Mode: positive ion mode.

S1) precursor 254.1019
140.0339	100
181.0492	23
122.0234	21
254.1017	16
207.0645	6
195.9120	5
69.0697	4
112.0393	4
Likely formula C12H15NO5 ([M+H]+, ion C12H16NO5+). RT 4.7 min.
Peak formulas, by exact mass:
122.0234 C6H4NO2+
140.0339 C6H6NO3+
181.0492 C9H9O4+ (C3H7NO lost)
207.0645 C11H11O4+ (CH5NO lost)
254.1017 C12H16NO5+ (precursor)

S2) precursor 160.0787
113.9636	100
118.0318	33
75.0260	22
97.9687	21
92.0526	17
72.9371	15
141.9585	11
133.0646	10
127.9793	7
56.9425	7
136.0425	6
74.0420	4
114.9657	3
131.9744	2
No annotation. RT 4.8 min.

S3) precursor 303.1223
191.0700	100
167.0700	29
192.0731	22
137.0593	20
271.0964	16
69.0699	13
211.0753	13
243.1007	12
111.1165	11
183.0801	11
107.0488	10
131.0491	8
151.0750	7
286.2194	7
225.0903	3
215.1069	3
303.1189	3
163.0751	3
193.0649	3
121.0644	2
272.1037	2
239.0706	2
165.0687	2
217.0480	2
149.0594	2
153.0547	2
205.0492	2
Ion formula probably C17H19O5+. RT 4.9 min.
Peak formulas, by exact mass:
69.0699 C5H9+
107.0488 C7H7O+
131.0491 C9H7O+
137.0593 C8H9O2+
151.0750 C9H11O2+
167.0700 C9H11O3+
183.0801 C13H11O+
191.0700 C11H11O3+
211.0753 C14H11O2+ (C3H8O3 lost)
243.1007 C15H15O3+ (C2H4O2 lost)
271.0964 C16H15O4+ (CH4O lost)
303.1189 C17H19O5+ (precursor)

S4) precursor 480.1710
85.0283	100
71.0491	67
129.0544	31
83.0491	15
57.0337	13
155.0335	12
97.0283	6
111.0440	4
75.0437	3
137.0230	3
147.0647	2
Likely formula C19H26O13 ([M+NH4]+, ion C19H30NO13+). Likely class: Organooxygen compounds. RT 4.9 min.
Peak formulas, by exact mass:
57.0337 C3H5O+
71.0491 C4H7O+
83.0491 C5H7O+
85.0283 C4H5O2+
97.0283 C5H5O2+
111.0440 C6H7O2+
129.0544 C6H9O3+
155.0335 C7H7O4+

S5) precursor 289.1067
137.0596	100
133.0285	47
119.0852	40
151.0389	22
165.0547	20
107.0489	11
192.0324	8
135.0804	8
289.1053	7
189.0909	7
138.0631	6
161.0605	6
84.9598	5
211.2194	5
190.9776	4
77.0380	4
Likely formula C16H16O5 ([M+H]+, ion C16H17O5+). RT 4.9 min.
Peak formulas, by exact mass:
77.0380 C6H5+
107.0489 C7H7O+
119.0852 C9H11+
133.0285 C8H5O2+
135.0804 C9H11O+
137.0596 C8H9O2+
151.0389 C8H7O3+
161.0605 C10H9O2+
165.0547 C9H9O3+
189.0909 C12H13O2+
289.1053 C16H17O5+ (precursor)
Possible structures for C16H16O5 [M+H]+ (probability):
1,2-bis(4-hydroxy-3-methoxyphenyl)ethanone, COc1cc(CC(=O)c2ccc(O)c(OC)c2)ccc1O: 0.11
COc1ccc(C(=O)Cc2ccc(O)c(OC)c2)c(O)c1: 0.03
other: 0.86

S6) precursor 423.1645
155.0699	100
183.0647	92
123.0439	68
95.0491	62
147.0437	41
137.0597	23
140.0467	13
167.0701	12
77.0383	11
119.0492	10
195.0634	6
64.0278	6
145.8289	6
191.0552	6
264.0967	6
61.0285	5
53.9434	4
Ion formula probably C21H27O9+. RT 4.9 min.
Peak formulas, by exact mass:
61.0285 C2H5O2+
77.0383 C6H5+
95.0491 C6H7O+
119.0492 C8H7O+
123.0439 C7H7O2+
137.0597 C8H9O2+
140.0467 C7H8O3+•
147.0437 C9H7O2+
155.0699 C8H11O3+
167.0701 C9H11O3+
183.0647 C9H11O4+
191.0552 C7H11O6+

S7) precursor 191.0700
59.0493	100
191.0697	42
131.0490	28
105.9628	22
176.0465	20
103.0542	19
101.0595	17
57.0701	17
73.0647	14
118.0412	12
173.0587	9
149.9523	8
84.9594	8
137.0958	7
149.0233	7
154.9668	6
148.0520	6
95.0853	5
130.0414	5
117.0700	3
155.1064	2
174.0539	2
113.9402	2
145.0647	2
Ion formula C11H11O3+; adduct and structure open. RT 5.0 min.
Peak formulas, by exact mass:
59.0493 C3H7O+
103.0542 C8H7+ (C3H4O3 lost)
118.0412 C8H6O+•
131.0490 C9H7O+ (C2H4O2 lost)
149.0233 C8H5O3+ (C3H6 lost)
173.0587 C11H9O2+ (H2O lost)
176.0465 C10H8O3+•
191.0697 C11H11O3+ (precursor)

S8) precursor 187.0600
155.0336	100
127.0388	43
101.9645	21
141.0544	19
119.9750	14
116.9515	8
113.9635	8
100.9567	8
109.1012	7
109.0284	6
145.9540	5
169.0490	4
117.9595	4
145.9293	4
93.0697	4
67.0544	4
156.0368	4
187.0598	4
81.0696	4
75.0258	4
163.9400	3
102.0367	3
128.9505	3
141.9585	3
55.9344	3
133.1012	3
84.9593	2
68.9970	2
Likely formula C8H10O5 ([M+H]+, ion C8H11O5+). RT 5.2 min.
Peak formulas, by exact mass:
109.0284 C6H5O2+ (C2H6O3 lost)
127.0388 C6H7O3+ (C2H4O2 lost)
141.0544 C7H9O3+ (CH2O2 lost)
155.0336 C7H7O4+ (CH4O lost)
169.0490 C8H9O4+ (H2O lost)
187.0598 C8H11O5+ (precursor)
Possible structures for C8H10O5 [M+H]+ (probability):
methyl 2-(3-methoxy-5-oxo-2H-furan-2-yl)acetate, COC(=O)CC1OC(=O)C=C1OC: 0.32
methyl 5-hydroxy-4,5-dimethyl-2-oxofuran-3-carboxylate, COC(=O)C1=C(C)C(C)(O)OC1=O: 0.04
other: 0.64

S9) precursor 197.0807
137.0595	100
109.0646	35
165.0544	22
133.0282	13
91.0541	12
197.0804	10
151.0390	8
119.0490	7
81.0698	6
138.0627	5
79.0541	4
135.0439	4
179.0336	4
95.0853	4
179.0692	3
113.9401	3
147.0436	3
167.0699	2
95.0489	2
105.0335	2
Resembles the [M+H]+ spectrum of 2,6-Dimethoxy-4-methylphenol (COc1cc(C)cc(OC)c1O, m/z 169.0859); the precursor differs by +CO. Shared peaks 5, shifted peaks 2. Formula C10H12O4, [M+H]+. The scaffold is a hypothesis. RT 5.2 min.
Peak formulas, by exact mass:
79.0541 C6H7+
81.0698 C6H9+
91.0541 C7H7+
95.0489 C6H7O+
109.0646 C7H9O+ (C3H4O3 lost)
119.0490 C8H7O+ (C2H6O3 lost)
135.0439 C8H7O2+ (C2H6O2 lost)
137.0595 C8H9O2+ (C2H4O2 lost)
165.0544 C9H9O3+ (CH4O lost)
197.0804 C10H13O4+ (precursor)

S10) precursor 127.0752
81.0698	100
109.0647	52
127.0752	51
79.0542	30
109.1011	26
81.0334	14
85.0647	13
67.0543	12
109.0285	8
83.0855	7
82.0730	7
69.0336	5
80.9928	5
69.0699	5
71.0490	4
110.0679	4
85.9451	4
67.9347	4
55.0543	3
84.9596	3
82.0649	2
Ion formula C7H11O2+; adduct and structure open. RT 5.4 min.
Peak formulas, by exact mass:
67.0543 C5H7+ (C2H4O2 lost)
69.0336 C4H5O+ (C3H6O lost)
69.0699 C5H9+ (C2H2O2 lost)
71.0490 C4H7O+ (C3H4O lost)
79.0542 C6H7+ (CH4O2 lost)
81.0334 C5H5O+ (C2H6O lost)
81.0698 C6H9+ (CH2O2 lost)
83.0855 C6H11+ (CO2 lost)
85.0647 C5H9O+ (C2H2O lost)
109.0647 C7H9O+ (H2O lost)
127.0752 C7H11O2+ (precursor)

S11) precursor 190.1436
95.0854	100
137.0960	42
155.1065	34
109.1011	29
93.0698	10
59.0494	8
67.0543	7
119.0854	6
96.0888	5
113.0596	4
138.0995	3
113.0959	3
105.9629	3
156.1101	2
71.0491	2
Likely formula C9H16O3 ([M+NH4]+, ion C9H20NO3+). RT 5.7 min.
Peak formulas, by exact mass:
59.0494 C3H7O+
67.0543 C5H7+
93.0698 C7H9+ (C2H11NO3 lost)
95.0854 C7H11+ (C2H9NO3 lost)
109.1011 C8H13+ (CH7NO3 lost)
113.0596 C6H9O2+ (C3H11NO lost)
119.0854 C9H11+ (H9NO3 lost)
137.0960 C9H13O+ (2 H2O + NH3 lost)
155.1065 C9H15O2+ (H2O + NH3 lost)

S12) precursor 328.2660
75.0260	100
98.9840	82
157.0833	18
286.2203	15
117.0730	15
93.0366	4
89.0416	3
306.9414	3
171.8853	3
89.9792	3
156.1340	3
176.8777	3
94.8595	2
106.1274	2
No confident match or formula. RT 5.8 min.

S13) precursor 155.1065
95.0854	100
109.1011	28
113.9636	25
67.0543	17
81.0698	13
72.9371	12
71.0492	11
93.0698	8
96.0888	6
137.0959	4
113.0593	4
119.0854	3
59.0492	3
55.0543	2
Ion formula C9H15O2+; adduct and structure open. RT 5.9 min.
Peak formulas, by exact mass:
67.0543 C5H7+ (C4H8O2 lost)
71.0492 C4H7O+ (C5H8O lost)
81.0698 C6H9+ (C3H6O2 lost)
93.0698 C7H9+ (C2H6O2 lost)
95.0854 C7H11+ (C2H4O2 lost)
109.1011 C8H13+ (CH2O2 lost)
113.0593 C6H9O2+ (C3H6 lost)
137.0959 C9H13O+ (H2O lost)

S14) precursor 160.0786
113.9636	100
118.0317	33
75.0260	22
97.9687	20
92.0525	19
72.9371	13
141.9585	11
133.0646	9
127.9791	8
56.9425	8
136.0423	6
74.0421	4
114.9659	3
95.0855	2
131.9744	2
No annotation. RT 5.9 min.

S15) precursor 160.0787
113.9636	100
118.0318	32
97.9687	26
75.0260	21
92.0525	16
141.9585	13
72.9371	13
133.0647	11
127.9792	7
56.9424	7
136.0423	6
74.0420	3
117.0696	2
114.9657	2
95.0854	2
No confident match or formula. RT 6.1 min.

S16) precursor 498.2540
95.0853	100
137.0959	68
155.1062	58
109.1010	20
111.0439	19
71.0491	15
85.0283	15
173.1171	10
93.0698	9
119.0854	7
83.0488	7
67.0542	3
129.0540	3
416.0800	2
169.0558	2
Likely formula C21H36O12 ([M+NH4]+, ion C21H40NO12+). RT 6.2 min.
Peak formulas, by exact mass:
71.0491 C4H7O+
83.0488 C5H7O+
85.0283 C4H5O2+
93.0698 C7H9+
95.0853 C7H11+
109.1010 C8H13+
111.0439 C6H7O2+
119.0854 C9H11+
137.0959 C9H13O+
155.1062 C9H15O2+
173.1171 C9H17O3+

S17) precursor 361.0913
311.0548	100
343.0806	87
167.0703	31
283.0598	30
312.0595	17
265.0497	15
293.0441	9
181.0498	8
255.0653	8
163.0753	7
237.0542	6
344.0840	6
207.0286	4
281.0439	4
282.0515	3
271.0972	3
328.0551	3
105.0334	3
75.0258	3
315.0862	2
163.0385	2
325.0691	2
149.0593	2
Ion formula C18H17O8+; adduct and structure open. RT 6.2 min.
Peak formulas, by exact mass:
163.0753 C10H11O2+
167.0703 C9H11O3+
181.0498 C9H9O4+
237.0542 C15H9O3+
255.0653 C15H11O4+
265.0497 C16H9O4+ (C2H8O4 lost)
283.0598 C16H11O5+ (C2H6O3 lost)
293.0441 C17H9O5+ (CH8O3 lost)
311.0548 C17H11O6+ (CH6O2 lost)
343.0806 C18H15O7+ (H2O lost)

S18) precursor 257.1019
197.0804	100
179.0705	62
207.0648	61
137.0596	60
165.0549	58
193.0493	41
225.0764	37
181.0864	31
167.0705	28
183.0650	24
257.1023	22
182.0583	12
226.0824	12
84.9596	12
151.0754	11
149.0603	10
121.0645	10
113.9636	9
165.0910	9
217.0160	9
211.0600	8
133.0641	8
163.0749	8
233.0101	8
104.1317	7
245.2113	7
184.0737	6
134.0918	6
Ion formula C12H17O6+; adduct and structure open. RT 6.2 min.
Peak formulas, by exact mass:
121.0645 C8H9O+
133.0641 C9H9O+
137.0596 C8H9O2+
149.0603 C9H9O2+
151.0754 C9H11O2+
163.0749 C10H11O2+ (C2H6O4 lost)
165.0549 C9H9O3+ (C3H8O3 lost)
165.0910 C10H13O2+ (C2H4O4 lost)
167.0705 C9H11O3+ (C3H6O3 lost)
179.0705 C10H11O3+ (C2H6O3 lost)
181.0864 C10H13O3+ (C2H4O3 lost)
183.0650 C9H11O4+ (C3H6O2 lost)
193.0493 C10H9O4+ (C2H8O2 lost)
197.0804 C10H13O4+ (C2H4O2 lost)
207.0648 C11H11O4+ (CH6O2 lost)
211.0600 C10H11O5+ (C2H6O lost)
225.0764 C11H13O5+ (CH4O lost)
257.1023 C12H17O6+ (precursor)

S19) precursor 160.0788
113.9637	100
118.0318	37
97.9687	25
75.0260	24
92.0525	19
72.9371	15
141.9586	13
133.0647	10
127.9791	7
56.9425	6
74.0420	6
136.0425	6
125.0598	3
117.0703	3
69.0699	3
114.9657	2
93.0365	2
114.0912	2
Unassigned. RT 6.3 min.

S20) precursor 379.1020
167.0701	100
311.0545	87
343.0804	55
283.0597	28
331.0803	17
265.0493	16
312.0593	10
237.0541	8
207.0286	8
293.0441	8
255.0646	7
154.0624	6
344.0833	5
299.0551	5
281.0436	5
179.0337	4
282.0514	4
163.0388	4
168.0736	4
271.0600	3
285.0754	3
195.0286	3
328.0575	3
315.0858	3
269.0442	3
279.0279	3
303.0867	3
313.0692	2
Likely formula C18H18O9 ([M+H]+, ion C18H19O9+). RT 6.3 min.
Peak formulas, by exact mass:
163.0388 C9H7O3+
167.0701 C9H11O3+
179.0337 C9H7O4+
207.0286 C10H7O5+
237.0541 C15H9O3+
255.0646 C15H11O4+
265.0493 C16H9O4+
281.0436 C16H9O5+ (C2H10O4 lost)
283.0597 C16H11O5+ (C2H8O4 lost)
293.0441 C17H9O5+ (CH10O4 lost)
299.0551 C16H11O6+ (C2H8O3 lost)
311.0545 C17H11O6+ (CH8O3 lost)
331.0803 C17H15O7+ (CH4O2 lost)
343.0804 C18H15O7+ (2 H2O lost)

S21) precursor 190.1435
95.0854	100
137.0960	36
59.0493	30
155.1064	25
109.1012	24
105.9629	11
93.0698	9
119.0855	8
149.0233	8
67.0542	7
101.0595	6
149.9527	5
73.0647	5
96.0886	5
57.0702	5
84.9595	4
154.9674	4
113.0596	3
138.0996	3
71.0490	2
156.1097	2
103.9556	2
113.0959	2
Likely formula C9H16O3 ([M+NH4]+, ion C9H20NO3+). RT 6.3 min.
Peak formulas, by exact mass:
57.0702 C4H9+
59.0493 C3H7O+
67.0542 C5H7+
73.0647 C4H9O+
93.0698 C7H9+ (C2H11NO3 lost)
95.0854 C7H11+ (C2H9NO3 lost)
101.0595 C5H9O2+ (C4H11NO lost)
109.1012 C8H13+ (CH7NO3 lost)
119.0855 C9H11+ (H9NO3 lost)
137.0960 C9H13O+ (2 H2O + NH3 lost)
155.1064 C9H15O2+ (H2O + NH3 lost)

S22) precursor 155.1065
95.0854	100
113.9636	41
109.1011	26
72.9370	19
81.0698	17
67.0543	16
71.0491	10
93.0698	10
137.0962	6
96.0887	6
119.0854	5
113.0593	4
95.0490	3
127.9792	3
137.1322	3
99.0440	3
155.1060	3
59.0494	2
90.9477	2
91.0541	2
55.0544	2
Ion formula C9H15O2+; adduct and structure open. RT 6.5 min.
Peak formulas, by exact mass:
67.0543 C5H7+ (C4H8O2 lost)
71.0491 C4H7O+ (C5H8O lost)
81.0698 C6H9+ (C3H6O2 lost)
93.0698 C7H9+ (C2H6O2 lost)
95.0854 C7H11+ (C2H4O2 lost)
109.1011 C8H13+ (CH2O2 lost)
113.0593 C6H9O2+ (C3H6 lost)
119.0854 C9H11+ (2 H2O lost)
137.0962 C9H13O+ (H2O lost)
155.1060 C9H15O2+ (precursor)
Possible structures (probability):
5-pentyl-3H-furan-2-one, CCCCCC1=CCC(=O)O1 as [M+H]+: 0.09
4-oxononanoic acid, CCCCCC(=O)CCC(=O)O as [M+H-H2O]+: 0.06
other: 0.85

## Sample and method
Listed for the study as a whole: Aspergillaceae sp., Meruliaceae sp.
Mass spectrometer: Q Exactive Plus
Preparation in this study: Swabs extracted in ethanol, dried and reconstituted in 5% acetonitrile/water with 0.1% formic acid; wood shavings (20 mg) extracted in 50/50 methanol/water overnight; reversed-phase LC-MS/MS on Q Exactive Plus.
Extract: 50/50 methanol/water
Material: unwetted wood shavings
Study: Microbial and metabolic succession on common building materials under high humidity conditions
